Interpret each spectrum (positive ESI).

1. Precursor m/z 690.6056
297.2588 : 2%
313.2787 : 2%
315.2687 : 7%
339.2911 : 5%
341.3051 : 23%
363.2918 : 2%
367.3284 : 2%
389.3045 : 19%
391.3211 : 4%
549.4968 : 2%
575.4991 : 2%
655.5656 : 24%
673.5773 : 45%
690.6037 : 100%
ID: diacylglycerol; DG 18:0_22:4; C43H76O5; [M+NH4]+. Eluted at 8.3 min.

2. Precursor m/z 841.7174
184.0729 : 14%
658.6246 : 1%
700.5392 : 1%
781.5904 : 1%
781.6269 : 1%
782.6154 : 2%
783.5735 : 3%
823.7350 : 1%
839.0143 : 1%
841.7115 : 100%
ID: Lipid: SM 44:2;O2 (C49H97N2O6P, [M+H]+). Eluted at 8.4 min.

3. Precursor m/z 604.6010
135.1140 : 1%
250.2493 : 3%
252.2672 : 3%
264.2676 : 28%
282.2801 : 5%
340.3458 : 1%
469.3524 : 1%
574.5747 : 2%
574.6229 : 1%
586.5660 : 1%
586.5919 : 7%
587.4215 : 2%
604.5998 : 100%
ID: Composition C40H78NO2+; not identified further. (p = 1.00). Eluted at 8.5 min.

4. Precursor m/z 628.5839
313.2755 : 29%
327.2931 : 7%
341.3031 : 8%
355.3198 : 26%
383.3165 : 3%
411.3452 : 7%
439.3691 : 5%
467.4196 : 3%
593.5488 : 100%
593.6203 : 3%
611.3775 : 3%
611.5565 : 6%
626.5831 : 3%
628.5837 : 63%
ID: Composition C38H78NO5+; not identified further. (p = 1.00). Eluted at 8.5 min.

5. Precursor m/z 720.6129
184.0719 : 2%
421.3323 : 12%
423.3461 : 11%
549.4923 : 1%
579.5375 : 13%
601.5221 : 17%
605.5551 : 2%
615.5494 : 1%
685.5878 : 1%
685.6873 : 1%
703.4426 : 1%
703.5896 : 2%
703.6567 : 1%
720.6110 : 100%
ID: Composition C44H82NO6+; not identified further. (p = 0.99). Eluted at 8.8 min.

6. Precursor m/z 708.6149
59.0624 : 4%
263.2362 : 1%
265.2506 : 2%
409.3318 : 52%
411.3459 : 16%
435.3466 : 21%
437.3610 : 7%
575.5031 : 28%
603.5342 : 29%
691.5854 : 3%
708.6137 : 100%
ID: [M+NH4]+ of TG 40:2, C43H78O6 (rule-based lipid annotation). Eluted at 8.8 min.

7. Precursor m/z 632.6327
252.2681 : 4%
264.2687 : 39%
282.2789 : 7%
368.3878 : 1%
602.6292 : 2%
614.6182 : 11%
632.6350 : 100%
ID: Composition C42H82NO2+; not identified further. (p = 1.00). Eluted at 8.9 min.

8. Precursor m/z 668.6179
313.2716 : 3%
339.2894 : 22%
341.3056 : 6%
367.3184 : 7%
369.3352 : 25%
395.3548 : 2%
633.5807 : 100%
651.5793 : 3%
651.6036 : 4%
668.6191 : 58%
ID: [M+NH4]+ of DG 18:1_20:0, C41H78O5 (rule-based lipid annotation). Eluted at 8.9 min.

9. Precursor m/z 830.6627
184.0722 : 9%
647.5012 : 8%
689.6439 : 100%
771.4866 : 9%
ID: Composition C47H93NO8P+; not identified further. Class: Glycerophospholipids. (p = 1.00). Eluted at 8.9 min.

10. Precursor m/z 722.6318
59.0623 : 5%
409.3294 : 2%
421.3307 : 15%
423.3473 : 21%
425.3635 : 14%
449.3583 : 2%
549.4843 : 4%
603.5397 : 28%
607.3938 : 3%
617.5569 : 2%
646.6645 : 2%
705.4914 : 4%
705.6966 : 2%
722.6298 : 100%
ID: Composition C44H84NO6+; not identified further. Class: Glycerolipids. (p = 0.99). Eluted at 9.1 min.

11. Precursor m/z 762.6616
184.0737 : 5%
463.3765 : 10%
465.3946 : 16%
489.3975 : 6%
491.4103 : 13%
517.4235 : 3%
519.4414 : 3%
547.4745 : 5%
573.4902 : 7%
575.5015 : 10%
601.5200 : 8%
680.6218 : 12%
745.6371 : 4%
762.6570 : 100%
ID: Level 4: C47H88NO6+. Eluted at 9.3 min.

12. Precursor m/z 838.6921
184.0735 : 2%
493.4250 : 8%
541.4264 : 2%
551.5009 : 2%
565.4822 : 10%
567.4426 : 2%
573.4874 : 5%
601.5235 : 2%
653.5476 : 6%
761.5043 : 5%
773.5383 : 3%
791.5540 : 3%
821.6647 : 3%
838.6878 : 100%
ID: triacylglycerol; TG 50:7; C53H88O6; [M+NH4]+. Eluted at 9.4 min.

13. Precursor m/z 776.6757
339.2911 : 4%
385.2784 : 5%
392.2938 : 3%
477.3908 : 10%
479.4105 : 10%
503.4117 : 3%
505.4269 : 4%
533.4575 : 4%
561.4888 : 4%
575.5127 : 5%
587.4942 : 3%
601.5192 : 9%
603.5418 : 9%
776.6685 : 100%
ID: Formula only (level 4): ion C48H90NO6+; adduct uncertain. Eluted at 9.4 min.

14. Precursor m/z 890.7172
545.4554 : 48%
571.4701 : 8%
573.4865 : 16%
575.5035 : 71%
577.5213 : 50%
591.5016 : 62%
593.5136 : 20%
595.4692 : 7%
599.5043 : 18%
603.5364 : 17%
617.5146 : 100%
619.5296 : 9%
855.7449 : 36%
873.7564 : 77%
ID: Composition C57H96NO6+; not identified further. Class: Glycerolipids. (p = 0.96). Eluted at 9.6 min.

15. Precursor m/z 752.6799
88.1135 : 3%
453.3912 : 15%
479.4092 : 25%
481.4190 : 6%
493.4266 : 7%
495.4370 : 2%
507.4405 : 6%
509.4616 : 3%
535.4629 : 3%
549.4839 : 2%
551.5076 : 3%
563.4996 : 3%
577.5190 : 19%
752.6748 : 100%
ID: Composition C46H90NO6+; not identified further. (p = 1.00). Eluted at 9.6 min.

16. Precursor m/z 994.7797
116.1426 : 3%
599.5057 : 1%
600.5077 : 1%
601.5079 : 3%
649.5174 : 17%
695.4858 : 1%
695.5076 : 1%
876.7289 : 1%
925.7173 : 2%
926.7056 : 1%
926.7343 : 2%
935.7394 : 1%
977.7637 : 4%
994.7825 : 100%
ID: The ion is best explained as C65H104NO6+. Eluted at 10.0 min.

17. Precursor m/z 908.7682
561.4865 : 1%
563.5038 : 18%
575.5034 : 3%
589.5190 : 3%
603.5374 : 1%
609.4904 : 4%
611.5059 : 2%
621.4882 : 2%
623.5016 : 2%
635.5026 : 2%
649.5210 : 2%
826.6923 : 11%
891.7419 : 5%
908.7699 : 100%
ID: Composition C58H102NO6+; not identified further. (p = 0.98). Eluted at 10.1 min.

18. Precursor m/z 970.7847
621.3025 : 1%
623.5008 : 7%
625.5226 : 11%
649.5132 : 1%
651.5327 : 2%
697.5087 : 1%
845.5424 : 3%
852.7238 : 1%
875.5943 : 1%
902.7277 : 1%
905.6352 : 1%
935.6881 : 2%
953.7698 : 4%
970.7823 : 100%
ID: Composition C61H105NNaO6+; not identified further. Another ion of the same compound would help confirm this. (p = 0.92). Eluted at 10.1 min.

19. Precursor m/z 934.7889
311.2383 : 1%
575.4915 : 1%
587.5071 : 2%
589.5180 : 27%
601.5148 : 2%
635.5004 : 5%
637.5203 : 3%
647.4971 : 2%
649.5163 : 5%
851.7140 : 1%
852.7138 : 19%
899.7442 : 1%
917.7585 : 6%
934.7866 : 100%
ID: [M+NH4]+ of TG 57:8, C60H100O6 (rule-based lipid annotation). Eluted at 10.1 min.

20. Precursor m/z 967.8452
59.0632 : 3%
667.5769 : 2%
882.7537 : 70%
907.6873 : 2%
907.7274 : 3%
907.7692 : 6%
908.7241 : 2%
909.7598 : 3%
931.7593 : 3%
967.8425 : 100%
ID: Composition C61H111N2O6+; not identified further. Another ion of the same compound would help confirm this. (p = 0.97). Eluted at 10.5 min.

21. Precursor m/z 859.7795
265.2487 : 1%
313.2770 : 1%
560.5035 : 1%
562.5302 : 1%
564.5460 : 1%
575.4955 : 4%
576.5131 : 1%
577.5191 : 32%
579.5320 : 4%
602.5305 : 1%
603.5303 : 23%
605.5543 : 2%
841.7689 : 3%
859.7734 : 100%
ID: C55H103O6+; most likely C55H102O6 as [M+H]+. No structure assigned. (p = 0.98). Eluted at 10.6 min.

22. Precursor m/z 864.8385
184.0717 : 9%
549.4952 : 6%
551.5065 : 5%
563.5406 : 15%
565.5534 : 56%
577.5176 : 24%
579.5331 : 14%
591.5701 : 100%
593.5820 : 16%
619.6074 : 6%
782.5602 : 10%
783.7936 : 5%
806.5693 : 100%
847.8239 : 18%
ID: Best ion formula, uncertain: C55H110NO5+. Eluted at 11.2 min.

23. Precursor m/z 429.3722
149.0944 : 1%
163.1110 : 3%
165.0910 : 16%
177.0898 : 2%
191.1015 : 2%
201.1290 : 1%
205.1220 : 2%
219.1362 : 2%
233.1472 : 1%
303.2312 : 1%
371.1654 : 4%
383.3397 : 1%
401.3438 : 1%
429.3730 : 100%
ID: Composition C29H49O2+; not identified further. (p = 0.99). Eluted at 11.3 min.

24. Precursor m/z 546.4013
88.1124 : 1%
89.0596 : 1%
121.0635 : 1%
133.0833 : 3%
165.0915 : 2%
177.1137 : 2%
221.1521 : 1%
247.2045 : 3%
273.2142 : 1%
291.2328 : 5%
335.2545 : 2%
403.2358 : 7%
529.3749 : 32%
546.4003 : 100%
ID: C29H56NO8+; most likely C29H52O8 as [M+NH4]+. No structure assigned. (p = 0.98). Eluted at 11.4 min.
Candidates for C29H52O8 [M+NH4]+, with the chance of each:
CCCCCCC(C)(C)c1ccc(OCCOCCOCCOCCOCCOCCOCCO)cc1 16%
CCCCCCCCCc1ccc(OCCOCCOCCOCCOCCOCCOCCO)cc1 15%
CCC(C)CCC(CC)c1ccc(OCCOCCOCCOCCOCCOCCOCCO)cc1 5%
CC(C)CCCCCCc1ccc(OCCOCCOCCOCCOCCOCCOCCO)cc1 4%
other 60%

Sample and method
Method: positive mode
Run type: pooled QC
Data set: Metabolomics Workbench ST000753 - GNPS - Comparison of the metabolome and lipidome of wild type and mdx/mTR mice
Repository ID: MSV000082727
